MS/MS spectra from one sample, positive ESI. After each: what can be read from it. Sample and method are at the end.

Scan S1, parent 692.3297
tall (over 40%): 337.2536,462.2669 [C26H40NO4S+]
medium (10 to 40%): 208.0665,209.1284,319.2423 [C24H31+],338.2591,463.2662 [C30H39O2S+],464.2696,480.2804 [C22H42NO10+],540.0043,602.0234
short (up to 10%): 185.1305,199.1472 [C15H19+],227.1441,228.1467,352.1572 [C18H26NO4S+],520.0016,622.0293
Annotation: Ion C32H54NO13S+, likely [M+H]+ of C32H53NO13S; structure open. Retention 4.0 min.
Possible structures for C32H53NO13S [M+H]+ (probability): CC(CCC(=O)NCCS(=O)(=O)O)C1CCC2C3C(O)CC4CC(OC5OC(C(=O)O)C(O)C(O)C5O)CCC4(C)C3CC(O)C12C (in silico) (0.17); something else (0.83)

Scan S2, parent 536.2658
tall (over 40%): 411.2509 [C24H36NaO4+ loss of C2H7NO3S]
medium (10 to 40%): 148.0038 [C2H7NNaO3S+],393.2406,412.2527,536.2663 [C26H43NNaO7S+ (precursor)]
short (up to 10%): 375.2292,394.2469,413.2658,482.2294,500.2462,518.2614
Annotation: C26H43NO7S, [M+Na]+, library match (level 2). SMILES CC(CCC(=O)NCCS(=O)(=O)O)C1CCC2C3C(O)CC4CC(=O)CCC4(C)C3CC(O)C12C Isomers are not excluded. Retention 4.2 min.

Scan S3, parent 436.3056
tall (over 40%): 371.2581 [C24H35O3+ loss of CH7NO2]
medium (10 to 40%): 211.1473 [C16H19+],335.2377 [C24H31O+ loss of CH11NO4],353.2487,354.2471,365.2481 [C25H33O2+ loss of H9NO3],372.2617,383.2561,436.3066 [C25H42NO5+ (precursor)]
short (up to 10%): 159.1208,229.1596,230.1618,241.1595,243.1759,265.1945,336.2421,366.2469,418.2916
Annotation: The ion is C25H42NO5+. Retention 4.0 min.

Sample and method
Listed for the study as a whole: Alouatta sara, Amazona leucocephala, apteryx mantelli, Arapaima gigas
Acquired on: maXis
Extract: methanol (100%)
Material: gall bladder
Method: positive ESI, C18, maXis qTOF
Order: monotremata
Dataset: BileAcid - AnimalExtracts 88 positive
Accession: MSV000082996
